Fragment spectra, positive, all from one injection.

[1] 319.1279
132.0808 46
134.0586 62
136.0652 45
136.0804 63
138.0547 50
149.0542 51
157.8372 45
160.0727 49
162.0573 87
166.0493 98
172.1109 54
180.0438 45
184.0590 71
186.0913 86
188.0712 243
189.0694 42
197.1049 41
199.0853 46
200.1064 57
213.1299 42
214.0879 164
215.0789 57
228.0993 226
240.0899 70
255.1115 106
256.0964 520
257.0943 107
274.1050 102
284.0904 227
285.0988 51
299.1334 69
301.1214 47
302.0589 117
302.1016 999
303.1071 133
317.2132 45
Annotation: The ion is C16H19N2O5+. Elutes at 191 s.
Peak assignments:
  132.0808 = C9H10N+
  138.0547 = C7H8NO2+
  166.0493 = C8H8NO3+
  172.1109 = C12H14N+
  184.0590 = C8H10NO4+
  186.0913 = C12H12NO+
  188.0712 = C11H10NO2+
  189.0694 = C15H9+
  199.0853 = C12H11N2O+
  200.1064 = C13H14NO+
  214.0879 = C13H12NO2+
  255.1115 = C15H15N2O2+ (loss of CH2O2 + H2O)
  256.0964 = C15H14NO3+ (loss of CH5NO2)
  284.0904 = C16H14NO4+ (loss of H2O + NH3)
  302.1016 = C16H16NO5+ (loss of NH3)

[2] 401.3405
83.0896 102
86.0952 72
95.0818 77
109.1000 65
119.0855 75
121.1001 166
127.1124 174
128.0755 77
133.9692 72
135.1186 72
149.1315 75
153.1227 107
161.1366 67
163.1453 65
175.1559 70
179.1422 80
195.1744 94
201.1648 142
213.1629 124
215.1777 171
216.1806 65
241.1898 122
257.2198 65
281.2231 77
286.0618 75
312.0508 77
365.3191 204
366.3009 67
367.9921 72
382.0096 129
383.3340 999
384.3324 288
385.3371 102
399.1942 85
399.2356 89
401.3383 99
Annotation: The ion is C27H45O2+. Elutes at 317 s.
Structure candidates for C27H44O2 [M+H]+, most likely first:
  alfacalcidol, C=C1C(=CC=C2CCCC3(C)C2CCC3C(C)CCCC(C)C)CC(O)CC1O: 30%
  cholesta-5,7-dien-3beta,25-diol, CC(CCCC(C)(C)O)C1CCC2C3=CC=C4CC(O)CCC4(C)C3CCC21C: 16%
  3beta-hydroxy-5-cholesten-26-al, CC(C=O)CCCC(C)C1CCC2C3CC=C4CC(O)CCC4(C)C3CCC12C: 7%
  25-epoxycholesterol, CC(CCC1OC1(C)C)C1CCC2C3CC=C4CC(O)CCC4(C)C3CCC12C: 6%
  not listed: 41%
Peak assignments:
  109.1000 = C8H13+
  119.0855 = C9H11+
  121.1001 = C9H13+
  127.1124 = C8H15O+
  149.1315 = C11H17+
  179.1422 = C12H19O+
  195.1744 = C13H23O+
  201.1648 = C15H21+
  213.1629 = C16H21+
  365.3191 = C27H41+ (loss of 2 H2O)
  383.3340 = C27H43O+ (loss of H2O)
  401.3383 = precursor

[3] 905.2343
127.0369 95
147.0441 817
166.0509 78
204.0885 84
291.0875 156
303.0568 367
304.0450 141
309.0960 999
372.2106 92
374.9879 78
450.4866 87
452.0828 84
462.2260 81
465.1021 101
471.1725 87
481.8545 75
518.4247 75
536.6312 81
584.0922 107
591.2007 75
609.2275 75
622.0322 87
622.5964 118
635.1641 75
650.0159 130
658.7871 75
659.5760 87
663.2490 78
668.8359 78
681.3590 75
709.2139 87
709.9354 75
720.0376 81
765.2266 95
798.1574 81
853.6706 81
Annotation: Ion C41H45O23+, likely [M+H]+ of C41H44O23; structure open. Elutes at 169 s.
Structure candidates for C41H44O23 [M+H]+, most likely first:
  O=C(C=Cc1ccc(O)cc1)OC1C(OC2C(Oc3c(-c4ccc(O)c(O)c4)oc4cc(OC5OC(CO)C(O)C(O)C5O)cc(O)c4c3=O)OCC(O)C2O)OC(CO)C(O)C1O (in silico): 9%
  O=C(C=Cc1ccc(O)cc1)OC1C(OCC2OC(Oc3c(-c4ccc(O)c(O)c4)oc4cc(O)cc(O)c4c3=O)C(OC3OCC(O)C(O)C3O)C(O)C2O)OC(CO)C(O)C1O (in silico): 3%
  not listed: 88%
Peak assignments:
  147.0441 = C9H7O2+
  291.0875 = C15H15O6+
  303.0568 = C8H15O12+
  309.0960 = C15H17O7+
  374.9879 = C5H11O19+
  465.1021 = C21H21O12+
  765.2266 = C35H41O19+

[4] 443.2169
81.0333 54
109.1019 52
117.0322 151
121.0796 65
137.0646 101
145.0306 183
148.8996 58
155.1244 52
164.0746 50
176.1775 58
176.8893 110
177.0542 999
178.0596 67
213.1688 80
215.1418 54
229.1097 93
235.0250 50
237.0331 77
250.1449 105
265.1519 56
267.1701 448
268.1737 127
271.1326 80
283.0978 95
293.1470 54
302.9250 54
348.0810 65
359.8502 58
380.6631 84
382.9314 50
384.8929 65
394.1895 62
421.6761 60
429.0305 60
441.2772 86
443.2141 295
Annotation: The ion is C24H31N2O6+. Elutes at 199 s.
Peak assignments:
  81.0333 = C5H5O+
  109.1019 = C8H13+
  177.0542 = C10H9O3+
  215.1418 = C15H19O+
  235.0250 = C11H7O6+
  250.1449 = C14H20NO3+
  267.1701 = C14H23N2O3+
  271.1326 = C17H19O3+
  283.0978 = C17H15O4+
  443.2141 = precursor

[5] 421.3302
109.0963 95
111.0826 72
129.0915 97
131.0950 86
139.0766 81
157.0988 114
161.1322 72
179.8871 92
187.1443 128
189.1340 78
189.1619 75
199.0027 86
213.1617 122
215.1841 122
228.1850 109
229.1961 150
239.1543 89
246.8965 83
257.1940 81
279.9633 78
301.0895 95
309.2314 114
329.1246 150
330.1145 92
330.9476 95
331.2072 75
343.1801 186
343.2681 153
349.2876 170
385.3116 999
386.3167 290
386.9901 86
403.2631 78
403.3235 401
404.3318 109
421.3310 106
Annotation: The ion is C26H45O4+. Class: Steroids and steroid derivatives. Elutes at 268 s.
Structure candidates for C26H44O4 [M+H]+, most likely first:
  Obeticholic acid, CCC1C(O)C2C3CCC(C(C)CCC(=O)O)C3(C)CCC2C2(C)CCC(O)CC12: 26%
  CCC1(O)CC2CC(O)CCC2(C)C2CCC3(C)C(C(C)CCC(=O)O)CCC3C21: 9%
  COC(=O)CCC(C)C1CCC2C3C(CCC12C)C1(C)CCC(O)CC1CC3(C)O: 8%
  CCOC(=O)CCC(C)C1CCC2C3CCC4CC(O)CCC4(C)C3CC(O)C12C: 7%
  not listed: 50%
Peak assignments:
  129.0915 = C7H13O2+
  139.0766 = C8H11O2+
  161.1322 = C12H17+
  229.1961 = C17H25+
  349.2876 = C26H37+ (loss of H8O4)
  385.3116 = C26H41O2+ (loss of 2 H2O)
  403.3235 = C26H43O3+ (loss of H2O)
  421.3310 = precursor

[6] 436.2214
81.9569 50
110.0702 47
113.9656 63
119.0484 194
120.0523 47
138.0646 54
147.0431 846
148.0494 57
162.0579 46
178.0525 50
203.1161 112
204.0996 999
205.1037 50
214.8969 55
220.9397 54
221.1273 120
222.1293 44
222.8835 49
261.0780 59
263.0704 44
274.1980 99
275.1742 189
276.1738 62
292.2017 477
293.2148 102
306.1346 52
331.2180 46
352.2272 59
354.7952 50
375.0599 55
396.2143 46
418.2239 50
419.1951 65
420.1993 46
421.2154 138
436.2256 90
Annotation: The ion is C25H30N3O4+. Elutes at 171 s.
Peak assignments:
  110.0702 = C5H8N3+
  119.0484 = C8H7O+
  204.0996 = C7H14N3O4+
  221.1273 = C12H17N2O2+
  263.0704 = C17H11O3+
  275.1742 = C16H23N2O2+
  276.1738 = C20H22N+
  331.2180 = C23H27N2+
  352.2272 = C23H30NO2+ (loss of C2N2O2)
  396.2143 = C24H30NO4+ (loss of CN2)
  419.1951 = C25H27N2O4+ (loss of NH3)
  436.2256 = precursor

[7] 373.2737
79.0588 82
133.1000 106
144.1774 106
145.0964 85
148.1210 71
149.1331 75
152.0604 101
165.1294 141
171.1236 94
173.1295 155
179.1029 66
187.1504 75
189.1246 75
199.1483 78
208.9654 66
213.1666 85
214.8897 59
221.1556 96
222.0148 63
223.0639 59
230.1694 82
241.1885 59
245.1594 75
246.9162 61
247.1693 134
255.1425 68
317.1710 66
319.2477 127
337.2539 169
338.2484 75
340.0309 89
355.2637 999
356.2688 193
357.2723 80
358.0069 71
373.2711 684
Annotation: The ion is C24H37O3+. Elutes at 294 s.
Peak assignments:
  133.1000 = C10H13+
  149.1331 = C11H17+
  199.1483 = C15H19+
  247.1693 = C16H23O2+
  337.2539 = C24H33O+ (loss of 2 H2O)
  355.2637 = C24H35O2+ (loss of H2O)
  373.2711 = precursor

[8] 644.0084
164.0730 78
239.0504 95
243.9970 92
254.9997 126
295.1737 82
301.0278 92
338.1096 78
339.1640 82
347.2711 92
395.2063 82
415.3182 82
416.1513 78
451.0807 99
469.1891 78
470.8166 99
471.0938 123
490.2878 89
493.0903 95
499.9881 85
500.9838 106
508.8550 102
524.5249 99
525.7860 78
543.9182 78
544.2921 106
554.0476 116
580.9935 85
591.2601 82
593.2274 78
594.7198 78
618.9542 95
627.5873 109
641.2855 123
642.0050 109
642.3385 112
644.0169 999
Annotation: Unassigned. Elutes at 286 s.

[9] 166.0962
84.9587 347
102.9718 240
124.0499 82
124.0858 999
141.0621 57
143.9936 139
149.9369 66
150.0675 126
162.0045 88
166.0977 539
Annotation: Ion C8H12N3O+, likely [M+H]+ of C8H11N3O; structure open. Elutes at 331 s.
Structure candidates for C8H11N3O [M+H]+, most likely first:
  N-(4,6-dimethylpyrimidin-2-yl)acetamide, CC(=O)Nc1nc(C)cc(C)n1: 30%
  not listed: 70%
Peak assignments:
  124.0499 = C5H6N3O+ (loss of C3H6)
  124.0858 = C6H10N3+ (loss of C2H2O)
  150.0675 = C7H8N3O+ (loss of CH4)
  166.0977 = precursor

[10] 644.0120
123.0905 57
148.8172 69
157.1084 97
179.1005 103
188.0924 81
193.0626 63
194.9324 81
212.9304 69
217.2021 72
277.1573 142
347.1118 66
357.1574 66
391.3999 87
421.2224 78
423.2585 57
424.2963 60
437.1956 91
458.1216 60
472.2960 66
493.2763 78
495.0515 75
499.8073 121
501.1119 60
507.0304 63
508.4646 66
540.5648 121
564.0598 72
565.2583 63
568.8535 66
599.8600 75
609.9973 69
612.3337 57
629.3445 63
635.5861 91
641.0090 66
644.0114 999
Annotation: Unassigned. Elutes at 301 s.

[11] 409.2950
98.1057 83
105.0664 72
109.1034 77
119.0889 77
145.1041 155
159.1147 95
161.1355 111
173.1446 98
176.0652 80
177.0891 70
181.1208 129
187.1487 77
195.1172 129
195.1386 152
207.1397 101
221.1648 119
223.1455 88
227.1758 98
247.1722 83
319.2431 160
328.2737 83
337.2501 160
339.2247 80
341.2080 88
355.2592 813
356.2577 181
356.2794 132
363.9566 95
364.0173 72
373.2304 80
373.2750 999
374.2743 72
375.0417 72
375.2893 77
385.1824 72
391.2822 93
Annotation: The ion is C24H41O5+. Elutes at 267 s.
Peak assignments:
  187.1487 = C14H19+
  195.1172 = C15H15+
  195.1386 = C12H19O2+
  207.1397 = C13H19O2+
  319.2431 = C24H31+ (loss of H10O5)
  337.2501 = C24H33O+ (loss of H8O4)
  373.2750 = C24H37O3+ (loss of 2 H2O)
  391.2822 = C24H39O4+ (loss of H2O)

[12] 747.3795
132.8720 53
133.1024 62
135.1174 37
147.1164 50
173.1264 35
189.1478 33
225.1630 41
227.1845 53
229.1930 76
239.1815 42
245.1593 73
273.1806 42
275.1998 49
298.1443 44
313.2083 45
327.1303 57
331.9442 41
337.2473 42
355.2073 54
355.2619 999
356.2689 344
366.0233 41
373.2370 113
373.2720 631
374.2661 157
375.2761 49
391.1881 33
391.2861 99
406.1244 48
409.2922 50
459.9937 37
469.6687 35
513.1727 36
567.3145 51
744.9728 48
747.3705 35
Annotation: Ion C36H59O16+, likely [M+H]+ of C36H58O16; structure open. Class: Steroids and steroid derivatives. Elutes at 232 s.
Peak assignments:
  133.1024 = C10H13+
  147.1164 = C11H15+
  225.1630 = C17H21+
  239.1815 = C18H23+
  275.1998 = C18H27O2+
  327.1303 = C12H23O10+
  355.2073 = C26H27O+
  355.2619 = C24H35O2+
  373.2370 = C23H33O4+
  373.2720 = C24H37O3+
  391.2861 = C24H39O4+
  567.3145 = C30H47O10+

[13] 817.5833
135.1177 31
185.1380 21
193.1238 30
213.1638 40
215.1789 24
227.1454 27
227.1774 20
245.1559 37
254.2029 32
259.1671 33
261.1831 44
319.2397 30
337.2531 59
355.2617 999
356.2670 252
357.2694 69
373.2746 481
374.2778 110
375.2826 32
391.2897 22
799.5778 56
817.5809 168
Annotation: The ion is C48H81O10+. Class: Steroids and steroid derivatives. Elutes at 273 s.
Structure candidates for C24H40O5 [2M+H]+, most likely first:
  cholic acid, CC(CCC(=O)O)C1CCC2C3C(O)CC4CC(O)CCC4(C)C3CC(O)C12C: 30%
  not listed: 70%
Peak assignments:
  261.1831 = C17H25O2+
  337.2531 = C24H33O+
  355.2617 = C24H35O2+
  373.2746 = C24H37O3+
  799.5778 = C48H79O9+ (loss of H2O)
  817.5809 = precursor

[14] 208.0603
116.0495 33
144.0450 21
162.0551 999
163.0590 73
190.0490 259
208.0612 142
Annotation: Ion C10H10NO4+, likely [M+H]+ of C10H9NO4; structure open. Elutes at 87 s.
Structure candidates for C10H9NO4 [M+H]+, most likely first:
  2-(6-hydroxy-2-oxo-1,3-dihydroindol-3-yl)acetic acid, O=C(O)CC1C(=O)Nc2cc(O)ccc21: 8%
  2-(7-hydroxy-2-oxo-1,3-dihydroindol-3-yl)acetic acid, O=C(O)CC1C(=O)Nc2c(O)cccc21: 7%
  2-(5-hydroxy-2-oxo-1,3-dihydroindol-3-yl)acetic acid, O=C(O)CC1C(=O)Nc2ccc(O)cc21 (in silico): 5%
  not listed: 80%
Peak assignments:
  162.0551 = C9H8NO2+ (loss of CH2O2)
  190.0490 = C10H8NO3+ (loss of H2O)
  208.0612 = precursor

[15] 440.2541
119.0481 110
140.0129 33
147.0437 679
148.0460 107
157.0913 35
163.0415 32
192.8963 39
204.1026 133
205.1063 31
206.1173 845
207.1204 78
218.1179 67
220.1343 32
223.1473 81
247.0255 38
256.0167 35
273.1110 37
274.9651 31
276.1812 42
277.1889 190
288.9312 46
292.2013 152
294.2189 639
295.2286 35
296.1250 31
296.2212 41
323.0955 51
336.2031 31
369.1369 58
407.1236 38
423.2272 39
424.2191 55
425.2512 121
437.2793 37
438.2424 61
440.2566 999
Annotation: Ion C25H34N3O4+, likely [M+H]+ of C25H33N3O4; structure open. Elutes at 162 s.
Structure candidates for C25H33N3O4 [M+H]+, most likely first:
  NCCCCN(CCCNC(=O)CCc1ccc(O)cc1)C(=O)C=Cc1ccc(O)cc1 (in silico): 13%
  O=C(C=Cc1ccc(O)cc1)NCCCCNCCCNC(=O)CCc1ccc(O)cc1 (in silico): 9%
  not listed: 78%
Peak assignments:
  147.0437 = C9H7O2+
  204.1026 = C12H14NO2+
  206.1173 = C12H16NO2+
  218.1179 = C13H16NO2+
  223.1473 = C17H19+
  292.2013 = C16H26N3O2+
  294.2189 = C16H28N3O2+
  423.2272 = C25H31N2O4+ (loss of NH3)
  440.2566 = precursor

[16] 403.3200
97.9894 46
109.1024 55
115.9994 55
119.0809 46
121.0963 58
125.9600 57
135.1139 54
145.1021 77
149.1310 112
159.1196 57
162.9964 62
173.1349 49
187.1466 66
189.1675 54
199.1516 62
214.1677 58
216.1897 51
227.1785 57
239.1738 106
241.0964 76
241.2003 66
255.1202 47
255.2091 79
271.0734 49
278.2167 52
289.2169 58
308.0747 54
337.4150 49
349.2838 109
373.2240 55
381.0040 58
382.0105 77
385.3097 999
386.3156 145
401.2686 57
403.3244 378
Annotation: The ion is C26H43O3+. Elutes at 268 s.
Peak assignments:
  109.1024 = C8H13+
  145.1021 = C11H13+
  227.1785 = C17H23+
  255.2091 = C19H27+
  289.2169 = C19H29O2+
  385.3097 = C26H41O2+ (loss of H2O)
  403.3244 = precursor

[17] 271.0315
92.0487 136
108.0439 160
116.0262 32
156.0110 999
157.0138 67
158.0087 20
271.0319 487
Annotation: Neutral formula C9H10N4O2S2 ([M+H]+); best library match sulfamethizole, SMILES c1cc(S(=O)(=O)Nc2nnc(C)s2)ccc1N. Regioisomers cannot be ruled out by MS2. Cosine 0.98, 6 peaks. Elutes at 132 s.
Peak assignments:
  92.0487 = C6H6N+ from *c1ccc(N)cc1
  108.0439 = C6H6NO+
  156.0110 = C6H6NO2S+ from *S(=O)(=O)c1ccc(N)cc1
  158.0087 = C6H8NS2+
  271.0319 = precursor

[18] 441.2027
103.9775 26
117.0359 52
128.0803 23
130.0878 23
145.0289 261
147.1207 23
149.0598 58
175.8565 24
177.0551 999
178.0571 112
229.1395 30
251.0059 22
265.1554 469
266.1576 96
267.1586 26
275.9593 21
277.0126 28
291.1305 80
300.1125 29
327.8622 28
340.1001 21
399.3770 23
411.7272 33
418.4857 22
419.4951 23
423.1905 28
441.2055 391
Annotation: Tentative: Diferuloyl putrescine (C24H28N2O6, [M+H]+), c1(C=CC(=O)NCCCCNC(=O)C=Cc2ccc(O)c(OC)c2)ccc(O)c(OC)c1, or a close isomer. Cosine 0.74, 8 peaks. Elutes at 210 s.
Peak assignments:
  145.0289 = C9H5O2+
  149.0598 = C9H9O2+
  177.0551 = C10H9O3+
  265.1554 = C14H21N2O3+
  441.2055 = precursor

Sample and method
Organism or sample type: Homo sapiens
Instrument: impact
Preparation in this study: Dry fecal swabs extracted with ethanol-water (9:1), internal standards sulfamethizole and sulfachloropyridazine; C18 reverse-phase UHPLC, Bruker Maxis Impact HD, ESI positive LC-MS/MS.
Extract: ethanol-water (9:1)
Clinical group: healthy
Method: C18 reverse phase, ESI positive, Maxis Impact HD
Time: day 6
Material: feces
Dataset: Malawi Legume Study
Tags: Stool, metabolomics
Accession: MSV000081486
